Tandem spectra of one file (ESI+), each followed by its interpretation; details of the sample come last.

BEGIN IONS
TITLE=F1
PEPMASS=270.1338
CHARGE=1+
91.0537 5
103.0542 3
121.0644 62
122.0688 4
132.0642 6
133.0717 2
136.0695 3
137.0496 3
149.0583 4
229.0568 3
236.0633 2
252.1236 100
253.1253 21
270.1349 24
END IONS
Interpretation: Likely formula C13H19NO5 ([M+H]+, ion C13H20NO5+). Eluted at 0.7 min.
Peak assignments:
  270.1349 = precursor
  252.1236 = C13H18NO4+ (H2O lost)
  132.0642 = C5H10NO3+ (C8H10O2 lost)
  121.0644 = C8H9O+ (C5H11NO4 lost)
  91.0537 = C7H7+ (C6H13NO5 lost)

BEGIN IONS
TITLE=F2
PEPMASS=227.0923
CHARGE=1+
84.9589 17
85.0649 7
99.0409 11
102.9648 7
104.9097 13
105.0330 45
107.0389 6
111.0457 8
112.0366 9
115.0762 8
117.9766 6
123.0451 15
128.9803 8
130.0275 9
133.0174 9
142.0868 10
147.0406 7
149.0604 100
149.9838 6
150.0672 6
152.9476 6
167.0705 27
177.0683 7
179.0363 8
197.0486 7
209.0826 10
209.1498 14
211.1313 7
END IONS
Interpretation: Composition C11H15O5+; not identified further. Eluted at 0.9 min.
Peak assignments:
  167.0705 = C9H11O3+ (C2H4O2 lost)
  149.0604 = C9H9O2+ (C2H6O3 lost)
  123.0451 = C7H7O2+ (C4H8O3 lost)
  115.0762 = C6H11O2+ (C5H4O3 lost)
  105.0330 = C7H5O+ (C4H10O4 lost)
  85.0649 = C5H9O+ (C6H6O4 lost)

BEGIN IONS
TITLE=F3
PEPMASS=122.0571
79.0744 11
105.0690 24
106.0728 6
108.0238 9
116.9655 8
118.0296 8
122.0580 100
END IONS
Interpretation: Unassigned. Eluted at 1.3 min.

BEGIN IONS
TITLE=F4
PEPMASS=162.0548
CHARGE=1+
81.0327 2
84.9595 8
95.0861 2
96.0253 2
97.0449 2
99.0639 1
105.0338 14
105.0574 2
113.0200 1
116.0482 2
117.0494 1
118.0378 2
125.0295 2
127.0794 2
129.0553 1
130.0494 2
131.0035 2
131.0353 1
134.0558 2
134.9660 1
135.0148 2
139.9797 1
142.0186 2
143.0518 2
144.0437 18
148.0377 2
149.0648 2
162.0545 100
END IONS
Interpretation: Composition C9H8NO2+; not identified further. Possibly formed in the source. Eluted at 2.4 min.
Peak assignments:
  162.0545 = precursor
  144.0437 = C9H6NO+ (H2O lost)
  116.0482 = C8H6N+ (CH2O2 lost)
  105.0338 = C7H5O+ (C2H3NO lost)
  81.0327 = C5H5O+ (C4H3NO lost)

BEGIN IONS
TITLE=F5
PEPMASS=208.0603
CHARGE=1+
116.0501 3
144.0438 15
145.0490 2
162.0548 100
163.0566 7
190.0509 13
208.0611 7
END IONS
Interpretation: Likely formula C10H9NO4 ([M+H]+, ion C10H10NO4+). Eluted at 2.5 min.
Peak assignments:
  208.0611 = precursor
  190.0509 = C10H8NO3+ (H2O lost)
  162.0548 = C9H8NO2+ (CH2O2 lost)
  144.0438 = C9H6NO+ (CH2O2 + H2O lost)
Chance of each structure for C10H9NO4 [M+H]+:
  2-(6-hydroxy-2-oxo-1,3-dihydroindol-3-yl)acetic acid, O=C(O)CC1C(=O)Nc2cc(O)ccc21, p=0.08
  2-(7-hydroxy-2-oxo-1,3-dihydroindol-3-yl)acetic acid, O=C(O)CC1C(=O)Nc2c(O)cccc21, p=0.07
  2-(5-hydroxy-2-oxo-1,3-dihydroindol-3-yl)acetic acid, O=C(O)CC1C(=O)Nc2ccc(O)cc21 (in silico), p=0.05
  none of these, p=0.80

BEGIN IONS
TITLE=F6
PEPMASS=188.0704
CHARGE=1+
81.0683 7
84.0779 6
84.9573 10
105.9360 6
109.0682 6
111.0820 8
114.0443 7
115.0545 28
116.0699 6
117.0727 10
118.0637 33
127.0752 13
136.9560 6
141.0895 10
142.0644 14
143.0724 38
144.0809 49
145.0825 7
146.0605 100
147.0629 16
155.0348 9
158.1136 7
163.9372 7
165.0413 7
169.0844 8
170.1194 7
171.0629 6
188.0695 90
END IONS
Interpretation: Composition C11H10NO2+; not identified further. Possibly formed in the source. Eluted at 2.5 min.
Peak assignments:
  188.0695 = precursor
  146.0605 = C9H8NO+ (C2H2O lost)
  144.0809 = C10H10N+ (CO2 lost)
  143.0724 = C10H9N+•
  142.0644 = C10H8N+ (CH2O2 lost)
  118.0637 = C8H8N+ (C3H2O2 lost)
  115.0545 = C9H7+ (C2H3NO2 lost)

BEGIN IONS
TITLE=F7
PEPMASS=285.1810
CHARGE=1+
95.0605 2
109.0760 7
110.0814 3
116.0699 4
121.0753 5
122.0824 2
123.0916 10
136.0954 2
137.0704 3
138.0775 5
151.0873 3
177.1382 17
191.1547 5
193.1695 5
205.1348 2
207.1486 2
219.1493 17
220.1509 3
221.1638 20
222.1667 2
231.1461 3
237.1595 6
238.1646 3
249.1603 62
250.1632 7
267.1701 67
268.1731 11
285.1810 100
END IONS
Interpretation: Likely formula C14H24N2O4 ([M+H]+, ion C14H25N2O4+). Eluted at 2.7 min.
Peak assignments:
  285.1810 = precursor
  267.1701 = C14H23N2O3+ (H2O lost)
  249.1603 = C14H21N2O2+ (2 H2O lost)
  237.1595 = C13H21N2O2+ (CH4O2 lost)
  221.1638 = C13H21N2O+ (CH2O2 + H2O lost)
  219.1493 = C13H19N2O+ (CH6O3 lost)
  193.1695 = C12H21N2+ (C2H4O4 lost)
  191.1547 = C12H19N2+ (C2H6O4 lost)
  177.1382 = C11H17N2+ (C3H8O4 lost)
  151.0873 = C8H11N2O+ (C6H14O3 lost)
  137.0704 = C7H9N2O+ (C7H16O3 lost)
  123.0916 = C7H11N2+ (C7H14O4 lost)
  121.0753 = C7H9N2+ (C7H16O4 lost)
  116.0699 = C5H10NO2+ (C9H15NO2 lost)
  109.0760 = C6H9N2+ (C8H16O4 lost)

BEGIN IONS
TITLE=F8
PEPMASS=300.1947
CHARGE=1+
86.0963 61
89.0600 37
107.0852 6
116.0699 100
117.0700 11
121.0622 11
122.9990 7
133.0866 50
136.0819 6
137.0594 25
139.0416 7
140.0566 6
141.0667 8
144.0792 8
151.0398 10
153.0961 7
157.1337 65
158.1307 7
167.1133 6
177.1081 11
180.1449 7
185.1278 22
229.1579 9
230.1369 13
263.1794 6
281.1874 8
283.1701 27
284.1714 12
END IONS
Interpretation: Likely formula C14H25N3O4 ([M+H]+, ion C14H26N3O4+). Eluted at 2.7 min.
Peak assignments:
  230.1369 = C11H20NO4+ (C3H6N2 lost)
  185.1278 = C9H17N2O2+ (C5H9NO2 lost)
  157.1337 = C8H17N2O+ (C6H9NO3 lost)
  151.0398 = C8H7O3+ (C6H19N3O lost)
  141.0667 = C6H9N2O2+ (C8H17NO2 lost)
  137.0594 = C8H9O2+ (C6H17N3O2 lost)
  121.0622 = C6H7N3+•
  117.0700 = C9H9+ (C5H17N3O4 lost)
  116.0699 = C5H10NO2+ (C9H16N2O2 lost)
  107.0852 = C8H11+ (C6H15N3O4 lost)
  86.0963 = C5H12N+
Chance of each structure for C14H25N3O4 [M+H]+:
  Ala-Ile-Pro, CCC(C)C(NC(=O)C(C)N)C(=O)N1CCCC1C(=O)O, p=0.07
  Leu-Ala-Pro, CC(C)CC(N)C(=O)NC(C)C(=O)N1CCCC1C(=O)O, p=0.07
  Ala-Leu-Pro, CC(C)CC(NC(=O)C(C)N)C(=O)N1CCCC1C(=O)O, p=0.03
  Ile-Ala-Pro, CCC(C)C(N)C(=O)NC(C)C(=O)N1CCCC1C(=O)O, p=0.03
  none of these, p=0.80

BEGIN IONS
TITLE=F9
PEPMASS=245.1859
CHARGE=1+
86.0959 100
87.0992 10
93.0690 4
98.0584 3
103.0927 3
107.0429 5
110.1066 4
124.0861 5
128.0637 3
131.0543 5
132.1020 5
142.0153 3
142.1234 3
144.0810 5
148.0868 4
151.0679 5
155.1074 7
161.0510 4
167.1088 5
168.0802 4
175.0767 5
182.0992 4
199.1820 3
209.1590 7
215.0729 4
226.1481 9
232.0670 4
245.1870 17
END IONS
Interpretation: Likely formula C12H24N2O3 ([M+H]+, ion C12H25N2O3+). Eluted at 2.7 min.
Peak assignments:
  245.1870 = precursor
  155.1074 = C9H15O2+ (C3H10N2O lost)
  132.1020 = C6H14NO2+ (C6H11NO lost)
  86.0959 = C5H12N+ (C7H13NO3 lost)
Chance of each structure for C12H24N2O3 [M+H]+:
  Leucylleucine, CC(C)CC(N)C(=O)NC(CC(C)C)C(=O)O, p=0.17
  H-Leu-Ile-OH, CCC(C)C(NC(=O)C(N)CC(C)C)C(=O)O, p=0.11
  H-Ile-Leu-OH, CCC(C)C(N)C(=O)NC(CC(C)C)C(=O)O, p=0.04
  none of these, p=0.68

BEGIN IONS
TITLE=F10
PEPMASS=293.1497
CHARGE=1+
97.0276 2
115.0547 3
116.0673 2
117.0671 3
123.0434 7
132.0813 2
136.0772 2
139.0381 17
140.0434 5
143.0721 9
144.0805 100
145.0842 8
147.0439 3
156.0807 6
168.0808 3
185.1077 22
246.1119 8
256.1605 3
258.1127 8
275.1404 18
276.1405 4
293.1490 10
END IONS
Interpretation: Likely formula C15H20N2O4 ([M+H]+, ion C15H21N2O4+). Eluted at 2.7 min.
Peak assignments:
  293.1490 = precursor
  275.1404 = C15H19N2O3+ (H2O lost)
  258.1127 = C15H16NO3+ (H2O + NH3 lost)
  246.1119 = C14H16NO3+ (CH5NO lost)
  185.1077 = C12H13N2+ (C3H8O4 lost)
  156.0807 = C11H10N+ (C4H11NO4 lost)
  144.0805 = C10H10N+ (C5H11NO4 lost)
  139.0381 = C7H7O3+ (C8H14N2O lost)
  123.0434 = C7H7O2+ (C8H14N2O2 lost)

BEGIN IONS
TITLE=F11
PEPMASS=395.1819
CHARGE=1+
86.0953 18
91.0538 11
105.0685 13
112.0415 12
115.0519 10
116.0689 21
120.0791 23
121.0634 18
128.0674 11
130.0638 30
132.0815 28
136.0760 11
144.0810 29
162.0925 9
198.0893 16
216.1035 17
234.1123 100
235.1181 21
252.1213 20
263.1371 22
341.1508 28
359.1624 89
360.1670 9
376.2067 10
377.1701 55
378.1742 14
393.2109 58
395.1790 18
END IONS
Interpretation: Likely formula C19H26N2O7 ([M+H]+, ion C19H27N2O7+). Eluted at 2.8 min.
Peak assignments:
  395.1790 = precursor
  377.1701 = C19H25N2O6+ (H2O lost)
  341.1508 = C19H21N2O4+ (3 H2O lost)
  263.1371 = C14H19N2O3+ (C5H8O4 lost)
  252.1213 = C13H18NO4+ (C6H9NO3 lost)
  234.1123 = C13H16NO3+ (C6H11NO4 lost)
  198.0893 = C10H14O4+•
  144.0810 = C10H10N+
  136.0760 = C8H10NO+
  132.0815 = C9H10N+
  130.0638 = C9H8N+
  121.0634 = C8H9O+
  105.0685 = C8H9+
  91.0538 = C7H7+
  86.0953 = C5H12N+

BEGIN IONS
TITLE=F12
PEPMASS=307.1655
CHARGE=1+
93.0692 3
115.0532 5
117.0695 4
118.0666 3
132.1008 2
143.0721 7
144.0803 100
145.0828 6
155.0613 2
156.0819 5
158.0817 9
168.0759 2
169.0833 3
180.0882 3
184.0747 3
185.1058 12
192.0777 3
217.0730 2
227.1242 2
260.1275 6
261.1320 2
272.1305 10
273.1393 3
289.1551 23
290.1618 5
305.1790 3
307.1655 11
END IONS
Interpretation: Likely formula C16H22N2O4 ([M+H]+, ion C16H23N2O4+). Eluted at 2.8 min.
Peak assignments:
  307.1655 = precursor
  289.1551 = C16H21N2O3+ (H2O lost)
  260.1275 = C15H18NO3+ (CH5NO lost)
  185.1058 = C12H13N2+ (C4H10O4 lost)
  158.0817 = C7H12NO3+ (C9H11NO lost)
  144.0803 = C10H10N+ (C6H13NO4 lost)
  117.0695 = C9H9+ (C7H14N2O4 lost)
  115.0532 = C9H7+ (C7H16N2O4 lost)

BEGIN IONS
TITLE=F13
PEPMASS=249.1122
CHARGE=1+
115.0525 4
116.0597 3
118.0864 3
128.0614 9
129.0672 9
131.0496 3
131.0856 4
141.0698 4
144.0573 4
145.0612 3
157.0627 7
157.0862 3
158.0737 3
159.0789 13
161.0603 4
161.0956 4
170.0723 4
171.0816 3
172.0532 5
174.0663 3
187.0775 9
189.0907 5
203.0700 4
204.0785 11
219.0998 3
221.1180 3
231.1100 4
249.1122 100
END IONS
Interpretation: Composition C14H17O4+; not identified further. Eluted at 2.8 min.
Peak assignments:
  249.1122 = precursor
  221.1180 = C13H17O3+ (CO lost)
  219.0998 = C13H15O3+ (CH2O lost)
  204.0785 = C12H12O3+•
  203.0700 = C12H11O3+ (C2H6O lost)
  189.0907 = C12H13O2+ (C2H4O2 lost)
  174.0663 = C11H10O2+•
  170.0723 = C12H10O+•
  161.0956 = C11H13O+ (C3H4O3 lost)
  161.0603 = C10H9O2+ (C4H8O2 lost)
  159.0789 = C11H11O+ (C3H6O3 lost)
  157.0862 = C8H13O3+ (C6H4O lost)
  144.0573 = C10H8O+•
  141.0698 = C11H9+ (C3H8O4 lost)
  131.0856 = C10H11+ (C4H6O4 lost)
  131.0496 = C9H7O+ (C5H10O3 lost)
  128.0614 = C10H8+•

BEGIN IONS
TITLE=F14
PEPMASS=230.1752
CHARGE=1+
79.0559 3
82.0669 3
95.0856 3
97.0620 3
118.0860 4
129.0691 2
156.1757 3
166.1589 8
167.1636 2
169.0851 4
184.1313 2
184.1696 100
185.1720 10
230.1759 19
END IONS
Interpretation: Likely formula C12H23NO3 ([M+H]+, ion C12H24NO3+). Eluted at 2.9 min.
Peak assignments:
  230.1759 = precursor
  184.1696 = C11H22NO+ (CH2O2 lost)
  166.1589 = C11H20N+ (CH2O2 + H2O lost)

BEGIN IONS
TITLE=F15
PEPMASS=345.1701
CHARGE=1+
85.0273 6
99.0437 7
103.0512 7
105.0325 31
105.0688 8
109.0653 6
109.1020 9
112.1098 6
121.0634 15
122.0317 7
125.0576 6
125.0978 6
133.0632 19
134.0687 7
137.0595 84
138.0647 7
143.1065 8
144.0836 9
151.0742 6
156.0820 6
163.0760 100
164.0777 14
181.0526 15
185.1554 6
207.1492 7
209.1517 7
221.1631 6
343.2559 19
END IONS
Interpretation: Composition C20H25O5+; not identified further. Eluted at 3.1 min.
Peak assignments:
  209.1517 = C13H21O2+ (C7H4O3 lost)
  163.0760 = C10H11O2+ (C10H14O3 lost)
  151.0742 = C9H11O2+ (C11H14O3 lost)
  143.1065 = C8H15O2+
  137.0595 = C8H9O2+
  121.0634 = C8H9O+
  109.1020 = C8H13+
  109.0653 = C7H9O+
  105.0688 = C8H9+
  105.0325 = C7H5O+
  99.0437 = C5H7O2+
  85.0273 = C4H5O2+

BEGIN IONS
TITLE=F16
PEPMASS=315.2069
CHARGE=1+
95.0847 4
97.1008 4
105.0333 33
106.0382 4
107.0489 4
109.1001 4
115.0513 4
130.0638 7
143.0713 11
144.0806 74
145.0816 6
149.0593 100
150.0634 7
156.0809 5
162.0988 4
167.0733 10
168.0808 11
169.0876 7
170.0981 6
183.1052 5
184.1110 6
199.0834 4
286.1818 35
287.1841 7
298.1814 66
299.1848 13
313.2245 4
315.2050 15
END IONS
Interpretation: Best ion formula, uncertain: C19H27N2O2+. Eluted at 3.1 min.
Peak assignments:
  315.2050 = precursor
  298.1814 = C19H24NO2+ (NH3 lost)
  286.1818 = C18H24NO2+ (CH3N lost)
  184.1110 = C13H14N+ (C6H13NO2 lost)
  168.0808 = C12H10N+ (C7H17NO2 lost)
  156.0809 = C11H10N+ (C8H17NO2 lost)
  149.0593 = C9H9O2+ (C10H18N2 lost)
  144.0806 = C10H10N+ (C9H17NO2 lost)
  130.0638 = C9H8N+ (C10H19NO2 lost)
  107.0489 = C7H7O+
  105.0333 = C7H5O+

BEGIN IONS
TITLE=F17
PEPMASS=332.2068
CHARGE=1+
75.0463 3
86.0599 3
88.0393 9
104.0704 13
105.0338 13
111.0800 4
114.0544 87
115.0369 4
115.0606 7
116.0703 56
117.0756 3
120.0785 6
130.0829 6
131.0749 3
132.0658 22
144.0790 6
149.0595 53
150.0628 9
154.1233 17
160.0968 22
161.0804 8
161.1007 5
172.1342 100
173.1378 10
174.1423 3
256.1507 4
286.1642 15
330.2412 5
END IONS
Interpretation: Level 4: C16H29NO6 | [M+H]+. Eluted at 3.2 min.
Peak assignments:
  286.1642 = C14H24NO5+ (C2H6O lost)
  172.1342 = C9H18NO2+ (C7H12O4 lost)
  161.0804 = C7H13O4+ (C9H17NO2 lost)
  160.0968 = C7H14NO3+ (C9H16O3 lost)
  154.1233 = C9H16NO+ (C7H14O5 lost)
  149.0595 = C9H9O2+ (C7H21NO4 lost)
  132.0658 = C5H10NO3+
  116.0703 = C5H10NO2+
  114.0544 = C5H8NO2+
  105.0338 = C7H5O+
  104.0704 = C4H10NO2+
  88.0393 = C3H6NO2+

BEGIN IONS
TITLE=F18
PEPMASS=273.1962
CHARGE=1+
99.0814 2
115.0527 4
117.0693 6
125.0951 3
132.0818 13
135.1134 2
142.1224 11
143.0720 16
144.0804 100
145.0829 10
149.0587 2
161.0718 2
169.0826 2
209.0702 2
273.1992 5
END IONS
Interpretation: Likely formula C17H24N2O ([M+H]+, ion C17H25N2O+). Eluted at 3.3 min.
Peak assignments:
  144.0804 = C10H10N+ (C7H15NO lost)
  143.0720 = C10H9N+•
  142.1224 = C8H16NO+ (C9H9N lost)
  117.0693 = C9H9+ (C8H16N2O lost)

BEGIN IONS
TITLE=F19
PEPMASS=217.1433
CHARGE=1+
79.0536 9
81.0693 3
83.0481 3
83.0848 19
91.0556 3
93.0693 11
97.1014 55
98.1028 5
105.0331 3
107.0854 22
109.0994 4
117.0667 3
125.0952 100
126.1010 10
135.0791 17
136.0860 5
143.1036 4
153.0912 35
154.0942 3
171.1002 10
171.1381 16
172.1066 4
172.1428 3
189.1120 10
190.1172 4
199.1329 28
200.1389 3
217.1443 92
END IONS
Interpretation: Composition C11H21O4+; not identified further. Eluted at 3.7 min.
Peak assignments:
  217.1443 = precursor
  199.1329 = C11H19O3+ (H2O lost)
  189.1120 = C9H17O4+ (C2H4 lost)
  171.1381 = C10H19O2+ (CH2O2 lost)
  171.1002 = C9H15O3+ (C2H6O lost)
  153.0912 = C9H13O2+ (C2H8O2 lost)
  135.0791 = C9H11O+ (C2H10O3 lost)
  125.0952 = C8H13O+ (C3H8O3 lost)
  107.0854 = C8H11+ (C3H10O4 lost)
  97.1014 = C7H13+ (C4H8O4 lost)
  93.0693 = C7H9+ (C4H12O4 lost)
  83.0848 = C6H11+ (C5H10O4 lost)
  79.0536 = C6H7+ (C5H14O4 lost)

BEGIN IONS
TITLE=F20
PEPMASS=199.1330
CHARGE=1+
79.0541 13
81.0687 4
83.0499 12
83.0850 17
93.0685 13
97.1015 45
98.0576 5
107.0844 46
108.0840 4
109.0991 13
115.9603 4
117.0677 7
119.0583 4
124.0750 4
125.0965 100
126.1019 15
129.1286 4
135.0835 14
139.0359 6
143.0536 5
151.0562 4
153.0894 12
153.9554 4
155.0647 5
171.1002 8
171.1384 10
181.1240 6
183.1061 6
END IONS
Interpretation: Composition C11H19O3+; not identified further. Eluted at 3.7 min.
Peak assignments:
  171.1384 = C10H19O2+ (CO lost)
  171.1002 = C9H15O3+ (C2H4 lost)
  125.0965 = C8H13O+ (C3H6O2 lost)
  107.0844 = C8H11+ (C3H8O3 lost)
  97.1015 = C7H13+ (C4H6O3 lost)
  93.0685 = C7H9+ (C4H10O3 lost)
  83.0850 = C6H11+ (C5H8O3 lost)
  83.0499 = C5H7O+ (C6H12O2 lost)
  81.0687 = C6H9+ (C5H10O3 lost)
  79.0541 = C6H7+ (C5H12O3 lost)
Chance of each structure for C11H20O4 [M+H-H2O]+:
  azelaic acid monoethyl ester, CCOC(=O)CCCCCCCC(=O)O, p=0.30
  none of these, p=0.70

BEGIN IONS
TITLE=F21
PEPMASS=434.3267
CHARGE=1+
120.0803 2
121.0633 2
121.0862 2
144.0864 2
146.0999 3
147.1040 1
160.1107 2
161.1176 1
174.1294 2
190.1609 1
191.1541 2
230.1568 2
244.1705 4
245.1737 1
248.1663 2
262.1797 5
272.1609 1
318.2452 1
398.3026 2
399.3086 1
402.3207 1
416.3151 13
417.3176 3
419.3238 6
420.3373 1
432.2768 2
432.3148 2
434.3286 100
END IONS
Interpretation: Composition C26H44NO4+; not identified further. Eluted at 3.8 min.
Peak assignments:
  434.3286 = precursor
  416.3151 = C26H42NO3+ (H2O lost)
  398.3026 = C26H40NO2+ (2 H2O lost)
  262.1797 = C16H24NO2+ (C10H20O2 lost)
  244.1705 = C16H22NO+ (C10H22O3 lost)
  161.1176 = C8H17O3+
  160.1107 = C11H14N+
  121.0862 = C5H13O3+
  121.0633 = C8H9O+
  120.0803 = C8H10N+

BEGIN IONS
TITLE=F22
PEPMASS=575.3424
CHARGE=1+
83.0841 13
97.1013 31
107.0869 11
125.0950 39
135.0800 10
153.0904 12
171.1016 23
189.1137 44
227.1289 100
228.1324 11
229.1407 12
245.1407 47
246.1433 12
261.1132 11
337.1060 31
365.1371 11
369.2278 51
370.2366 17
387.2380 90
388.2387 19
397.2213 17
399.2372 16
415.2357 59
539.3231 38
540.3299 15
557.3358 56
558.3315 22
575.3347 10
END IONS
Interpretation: Likely formula C29H50O11 ([M+H]+, ion C29H51O11+). Likely class: Glycerolipids. Eluted at 4.4 min.
Peak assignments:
  575.3347 = precursor
  540.3299 = C29H48O9+•
  539.3231 = C29H47O9+ (2 H2O lost)
  399.2372 = C21H35O7+ (C8H16O4 lost)
  397.2213 = C21H33O7+ (C8H18O4 lost)
  387.2380 = C20H35O7+ (C9H16O4 lost)
  370.2366 = C20H34O6+•
  369.2278 = C20H33O6+
  261.1132 = C15H17O4+
  227.1289 = C12H19O4+
  171.1016 = C9H15O3+
  153.0904 = C9H13O2+
  135.0800 = C9H11O+
  125.0950 = C8H13O+
  97.1013 = C7H13+

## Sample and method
Sample origin: Homo sapiens
Acquired on: maXis
Material: stool
Extract: ethanol extraction
Recent antibiotic use: <6 months
Data set: CMI - UVA Fecal Metabolomics 10.11.2018
Tags: CMI, GNPS, Fecal, Metabolomics
